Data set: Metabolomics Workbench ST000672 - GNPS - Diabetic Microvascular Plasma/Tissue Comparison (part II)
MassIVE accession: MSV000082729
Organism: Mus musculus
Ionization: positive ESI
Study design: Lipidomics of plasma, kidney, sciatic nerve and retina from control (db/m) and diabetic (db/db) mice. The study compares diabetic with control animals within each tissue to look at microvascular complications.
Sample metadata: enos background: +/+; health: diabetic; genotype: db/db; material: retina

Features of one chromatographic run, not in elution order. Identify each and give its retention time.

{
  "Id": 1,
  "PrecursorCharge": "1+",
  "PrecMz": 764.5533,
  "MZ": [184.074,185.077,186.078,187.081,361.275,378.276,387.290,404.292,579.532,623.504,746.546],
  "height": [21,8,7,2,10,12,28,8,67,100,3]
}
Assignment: The ion is C44H79NO7P+. Confidence 0.95. It comes off at 7.04 min.
Fragment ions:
387.290 C25H39O3+
361.275 C23H37O3+
184.074 C5H15NO4P+

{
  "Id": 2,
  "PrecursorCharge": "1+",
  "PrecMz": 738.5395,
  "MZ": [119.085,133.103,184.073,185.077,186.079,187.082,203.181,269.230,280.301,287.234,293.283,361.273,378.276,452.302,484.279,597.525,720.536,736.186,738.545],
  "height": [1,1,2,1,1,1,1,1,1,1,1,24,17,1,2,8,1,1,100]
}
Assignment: The ion is C42H77NO7P+. Confidence 1.00. It comes off at 6.94 min.
Fragment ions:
738.545 precursor
720.536 C42H75NO6P+ (loss of H2O)
597.525 C40H69O3+ (loss of C2H8NO4P)
484.279 C25H43NO6P+
361.273 C23H37O3+
293.283 C20H37O+
280.301 C19H38N+
203.181 C15H23+
184.073 C5H15NO4P+

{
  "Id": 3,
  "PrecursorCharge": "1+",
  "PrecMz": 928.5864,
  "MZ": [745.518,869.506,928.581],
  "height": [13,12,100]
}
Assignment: The ion is C47H88NNaO13P+. Another ion of the same compound would help confirm this. Confidence 0.94. It comes off at 6.11 min.

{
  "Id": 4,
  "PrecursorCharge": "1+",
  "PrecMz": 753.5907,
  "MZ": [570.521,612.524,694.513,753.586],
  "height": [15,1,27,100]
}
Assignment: [M+Na]+ of SM 36:1;O2, C41H83N2O6P. Confidence 0.95. It comes off at 6.56 min.
Fragment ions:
753.586 precursor
694.513 C38H74NNaO6P+ (loss of C3H9N)

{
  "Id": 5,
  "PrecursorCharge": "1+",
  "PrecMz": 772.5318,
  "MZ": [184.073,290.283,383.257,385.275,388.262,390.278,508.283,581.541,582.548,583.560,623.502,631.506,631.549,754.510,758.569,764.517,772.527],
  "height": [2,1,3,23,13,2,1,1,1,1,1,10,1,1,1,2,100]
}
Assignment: The ion is C45H75NO7P+. Confidence 1.00. It comes off at 6.27 min.
Fragment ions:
772.527 precursor
508.283 C27H43NO6P+
184.073 C5H15NO4P+

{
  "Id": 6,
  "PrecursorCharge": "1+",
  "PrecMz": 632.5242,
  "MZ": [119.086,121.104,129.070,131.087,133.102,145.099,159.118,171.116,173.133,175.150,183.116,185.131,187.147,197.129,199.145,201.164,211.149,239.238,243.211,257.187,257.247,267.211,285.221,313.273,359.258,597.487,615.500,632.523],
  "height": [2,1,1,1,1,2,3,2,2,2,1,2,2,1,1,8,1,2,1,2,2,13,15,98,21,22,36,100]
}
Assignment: Fragments are those of a diacylglycerol. Mass fits DG 16:0_20:5, C39H66O5, as [M+NH4]+. It comes off at 7.19 min.
Fragment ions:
632.523 precursor
615.500 C39H67O5+ (loss of NH3)
597.487 C39H65O4+ (loss of H2O + NH3)
359.258 C23H35O3+
313.273 C19H37O3+
285.221 C20H29O+
267.211 C20H27+
201.164 C15H21+

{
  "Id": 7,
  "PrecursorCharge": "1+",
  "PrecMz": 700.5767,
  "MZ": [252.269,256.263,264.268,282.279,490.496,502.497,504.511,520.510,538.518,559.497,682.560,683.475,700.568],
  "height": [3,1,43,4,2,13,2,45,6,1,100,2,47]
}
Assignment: Lipid HexCer 18:1;O2/16:0 (C40H77NO8, [M+H]+), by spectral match. It comes off at 6.14 min.
Fragment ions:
700.568 precursor
682.560 C40H76NO7+ (loss of H2O)
520.510 C34H66NO2+ (loss of C6H12O6)
502.497 C34H64NO+ (loss of C6H14O7)
282.279 C18H36NO+
264.268 C18H34N+
256.263 C16H34NO+
252.269 C17H34N+

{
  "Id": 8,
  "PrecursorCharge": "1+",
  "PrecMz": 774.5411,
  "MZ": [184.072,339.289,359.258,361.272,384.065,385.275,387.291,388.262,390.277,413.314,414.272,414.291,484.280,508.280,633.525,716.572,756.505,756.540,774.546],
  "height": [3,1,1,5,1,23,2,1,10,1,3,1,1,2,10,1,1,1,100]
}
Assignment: The ion is C45H77NO7P+. Class: Glycerophospholipids. Confidence 1.00. It comes off at 6.46 min.
Fragment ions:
774.546 precursor
633.525 C43H69O3+ (loss of C2H8NO4P)
508.280 C27H43NO6P+
387.291 C25H39O3+
361.272 C23H37O3+
184.072 C5H15NO4P+

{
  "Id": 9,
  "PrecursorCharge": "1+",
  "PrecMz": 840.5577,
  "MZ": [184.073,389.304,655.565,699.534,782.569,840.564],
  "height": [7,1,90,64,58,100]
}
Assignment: Precursor ion composition C49H79NO8P+; no structure assigned. It comes off at 6.37 min.
Fragment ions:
840.564 precursor
655.565 C43H75O4+ (loss of C6H4NO4P)
184.073 C5H15NO4P+

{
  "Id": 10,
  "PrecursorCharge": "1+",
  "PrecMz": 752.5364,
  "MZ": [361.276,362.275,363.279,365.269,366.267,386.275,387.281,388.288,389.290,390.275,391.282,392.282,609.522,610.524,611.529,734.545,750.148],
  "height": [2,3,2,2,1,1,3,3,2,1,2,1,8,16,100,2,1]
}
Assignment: The ion is C41H80KNO6P+. Another ion of the same compound would help confirm this. Confidence 0.96. It comes off at 6.61 min.
Fragment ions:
610.524 C40H68NO3+ (loss of CH12KO3P)

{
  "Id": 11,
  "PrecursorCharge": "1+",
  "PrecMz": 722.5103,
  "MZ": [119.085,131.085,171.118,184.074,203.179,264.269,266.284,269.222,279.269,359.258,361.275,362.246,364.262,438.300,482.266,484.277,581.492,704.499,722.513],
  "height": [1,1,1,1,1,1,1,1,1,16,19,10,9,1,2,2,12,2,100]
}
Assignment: C41H73NO7P+; most likely C41H72NO7P as [M+H]+. No structure assigned. Confidence 0.97. It comes off at 6.16 min.
Fragment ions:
722.513 precursor
704.499 C41H71NO6P+ (loss of H2O)
581.492 C39H65O3+ (loss of C2H8NO4P)
482.266 C25H41NO6P+
361.275 C23H37O3+
359.258 C23H35O3+
266.284 C18H36N+
203.179 C15H23+

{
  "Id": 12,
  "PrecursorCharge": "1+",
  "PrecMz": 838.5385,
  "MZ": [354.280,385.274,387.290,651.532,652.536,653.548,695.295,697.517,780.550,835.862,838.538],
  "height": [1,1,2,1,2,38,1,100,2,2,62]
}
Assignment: phosphatidylethanolamine; PE 44:11; C49H76NO8P; [M+H]+. It comes off at 5.94 min.

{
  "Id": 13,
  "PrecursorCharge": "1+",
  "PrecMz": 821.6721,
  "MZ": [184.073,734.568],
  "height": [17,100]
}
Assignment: The ion is C45H94N2O8P+. Confidence 0.97. It comes off at 6.70 min.
Fragment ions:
734.568 C40H81NO8P+ (loss of C5H13N)
184.073 C5H15NO4P+

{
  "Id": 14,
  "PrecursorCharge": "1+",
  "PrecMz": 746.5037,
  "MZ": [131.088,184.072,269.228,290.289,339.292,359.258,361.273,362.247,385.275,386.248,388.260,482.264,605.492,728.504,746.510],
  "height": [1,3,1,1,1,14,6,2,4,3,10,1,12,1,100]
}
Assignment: The ion is C43H73NO7P+. Class: Glycerophospholipids. Confidence 1.00. It comes off at 5.95 min.
Fragment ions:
746.510 precursor
728.504 C43H71NO6P+ (loss of H2O)
605.492 C41H65O3+ (loss of C2H8NO4P)
482.264 C25H41NO6P+
361.273 C23H37O3+
359.258 C23H35O3+
269.228 C20H29+
184.072 C5H15NO4P+

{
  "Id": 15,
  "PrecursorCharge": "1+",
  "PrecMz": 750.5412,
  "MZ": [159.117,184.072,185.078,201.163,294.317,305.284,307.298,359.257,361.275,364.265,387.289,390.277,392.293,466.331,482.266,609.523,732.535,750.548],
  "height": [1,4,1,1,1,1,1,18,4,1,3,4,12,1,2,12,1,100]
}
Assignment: The ion is C43H77NO7P+. Confidence 1.00. It comes off at 6.98 min.
Fragment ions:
750.548 precursor
732.535 C43H75NO6P+ (loss of H2O)
482.266 C25H41NO6P+
387.289 C25H39O3+
361.275 C23H37O3+
359.257 C23H35O3+
307.298 C21H39O+
305.284 C21H37O+
184.072 C5H15NO4P+

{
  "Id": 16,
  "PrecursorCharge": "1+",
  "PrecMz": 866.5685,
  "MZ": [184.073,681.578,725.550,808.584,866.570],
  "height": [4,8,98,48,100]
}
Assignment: The ion is C51H81NO8P+. Confidence 1.00. It comes off at 6.48 min.
Fragment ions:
866.570 precursor
725.550 C49H73O4+ (loss of C2H8NO4P)
184.073 C5H15NO4P+

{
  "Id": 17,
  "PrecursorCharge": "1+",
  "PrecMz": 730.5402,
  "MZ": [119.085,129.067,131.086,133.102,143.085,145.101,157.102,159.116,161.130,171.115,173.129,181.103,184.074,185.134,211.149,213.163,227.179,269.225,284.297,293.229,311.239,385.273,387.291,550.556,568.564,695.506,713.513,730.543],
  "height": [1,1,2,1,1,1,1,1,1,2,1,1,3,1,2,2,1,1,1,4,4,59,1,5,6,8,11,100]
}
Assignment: Head-group and chain ions give diacylglycerol: DG 22:6_22:6, C47H68O5, [M+NH4]+. It comes off at 6.93 min.
Fragment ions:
730.543 precursor
713.513 C47H69O5+ (loss of NH3)
695.506 C47H67O4+ (loss of H2O + NH3)
385.273 C25H37O3+
311.239 C22H31O+
293.229 C22H29+

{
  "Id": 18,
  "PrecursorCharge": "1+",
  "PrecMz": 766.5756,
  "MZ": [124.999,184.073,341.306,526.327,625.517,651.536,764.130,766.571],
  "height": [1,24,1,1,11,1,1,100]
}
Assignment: Lipid: PC O-36:5 (C44H80NO7P, [M+H]+). Sum composition; the individual chains are not resolved. It comes off at 6.68 min.
Fragment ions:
766.571 precursor
526.327 C28H49NO6P+
184.073 C5H15NO4P+
